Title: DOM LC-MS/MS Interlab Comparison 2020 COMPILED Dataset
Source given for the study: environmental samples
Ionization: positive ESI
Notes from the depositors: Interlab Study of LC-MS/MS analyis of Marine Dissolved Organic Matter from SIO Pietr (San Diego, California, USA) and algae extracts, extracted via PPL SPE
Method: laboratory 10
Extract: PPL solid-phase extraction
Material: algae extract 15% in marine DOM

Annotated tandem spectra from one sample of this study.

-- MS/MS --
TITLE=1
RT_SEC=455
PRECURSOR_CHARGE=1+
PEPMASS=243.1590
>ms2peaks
145.1016 7 "C11H13+ (loss of C2H10O4)",
147.0795 9,
147.1162 100 "C11H15+ (loss of C2H8O4)",
148.0805 3,
148.1188 7,
149.0944 11,
150.0972 3,
156.0855 3,
157.1008 59 "C12H13+ (loss of CH10O4)",
158.1037 5,
165.1268 18 "C11H17O+ (loss of C2H6O3)",
175.1114 25 "C12H15O+ (loss of CH8O3)",
176.1169 3
Likely formula C13H22O4 ([M+H]+, ion C13H23O4+). Confidence 0.94.

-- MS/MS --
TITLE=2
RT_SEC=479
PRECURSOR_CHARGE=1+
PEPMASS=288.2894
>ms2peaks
175.1473 1,
226.2527 5 "C15H32N+ (loss of C2H6O2)",
244.2628 11 "C15H34NO+ (loss of C2H4O)",
270.2789 45 "C17H36NO+ (loss of H2O)",
271.2820 6,
288.2896 100 "C17H38NO2+ precursor"
Composition C17H38NO2+; not identified further. Confidence 1.00.
Ranked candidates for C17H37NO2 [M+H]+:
- 1-[1-hydroxyethyl(tridecyl)amino]ethanol, CCCCCCCCCCCCCN(C(C)O)C(C)O, p=34%
- none of these, p=66%

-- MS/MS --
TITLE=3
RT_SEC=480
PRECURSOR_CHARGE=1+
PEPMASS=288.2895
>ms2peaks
147.1181 1,
149.1320 1,
157.1037 1,
159.1168 3,
177.1257 2,
189.1264 1,
209.1518 1,
226.2533 4 "C15H32N+ (loss of C2H6O2)",
242.2484 1,
244.2631 8 "C15H34NO+ (loss of C2H4O)",
245.2656 1,
270.2787 37 "C17H36NO+ (loss of H2O)",
271.2825 7,
288.2892 100 "C17H38NO2+ precursor"
Composition C17H38NO2+; not identified further. Confidence 1.00.
Ranked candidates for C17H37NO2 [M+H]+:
- 1-[1-hydroxyethyl(tridecyl)amino]ethanol, CCCCCCCCCCCCCN(C(C)O)C(C)O, p=34%
- none of these, p=66%

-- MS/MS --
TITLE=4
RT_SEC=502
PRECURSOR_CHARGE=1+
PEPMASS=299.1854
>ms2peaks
145.0991 9,
147.0800 4 "C10H11O+",
147.1162 13 "C11H15+",
149.0954 15 "C10H13O+",
151.0745 15 "C9H11O2+",
151.1088 7,
156.0930 6,
161.1329 8 "C12H17+",
165.0912 19 "C10H13O2+",
165.1275 35 "C11H17O+",
166.1300 8,
171.1173 6 "C13H15+",
175.1501 5,
179.1429 10 "C12H19O+",
189.1266 16 "C13H17O+",
190.1301 5,
207.1378 100 "C13H19O2+ (loss of C3H8O3)",
208.1404 13,
209.1179 4 "C12H17O3+ (loss of C4H10O2)",
211.0962 9 "C11H15O4+ (loss of C5H12O)",
249.1485 18 "C15H21O3+ (loss of CH6O2)",
250.1526 8
Likely formula C16H26O5 ([M+H]+, ion C16H27O5+). Confidence 0.98.
Ranked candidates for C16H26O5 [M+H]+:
- Artemether, COC1OC2OC3(C)CCC4C(C)CCC(C1C)C24OO3, p=30%
- CCCCC(OC)C1(O)C(C)=C(C)C(=O)C1CC(=O)OC, p=4%
- CCCCC1=CC2OC(C)(OC)C(C)(OC)OC2CC1=O, p=3%
- none of these, p=63%

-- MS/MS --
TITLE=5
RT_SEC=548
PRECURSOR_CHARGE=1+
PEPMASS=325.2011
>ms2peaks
145.1012 8 "C11H13+",
147.1157 8,
149.0960 8 "C10H13O+",
153.0548 23 "C8H9O3+",
154.0585 4,
157.1014 4,
159.0797 4 "C11H11O+",
159.1173 6 "C12H15+",
161.0948 4,
163.1112 10 "C11H15O+",
173.0942 4,
181.0490 8 "C9H9O4+",
181.1210 5,
183.1186 5,
186.2216 5,
187.1469 6,
191.1066 20 "C12H15O2+",
192.1076 4,
209.1164 100 "C12H17O3+",
210.1188 15,
221.1150 4,
237.1112 4
Likely formula C18H28O5 ([M+H]+, ion C18H29O5+). Confidence 0.93.

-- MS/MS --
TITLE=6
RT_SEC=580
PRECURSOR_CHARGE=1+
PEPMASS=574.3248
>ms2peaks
191.0021 3,
221.2246 4,
239.2367 59 "C16H31O+",
240.2410 8,
257.2461 8,
275.2574 4 "C16H35O3+",
279.1920 3,
313.2738 100 "C19H37O3+",
314.2778 17,
317.2103 2,
331.2847 5 "C19H39O4+",
539.2841 3
Composition C25H52NO11S+; not identified further. Another ion of the same compound would help confirm this. Confidence 0.90.

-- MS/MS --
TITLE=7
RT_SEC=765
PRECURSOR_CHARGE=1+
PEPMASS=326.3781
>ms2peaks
162.9975 8,
184.2048 9,
186.1942 4,
186.2212 28 "C12H28N+",
326.3766 100 "C22H48N+ precursor"
Composition C22H48N+; not identified further. Confidence 1.00.
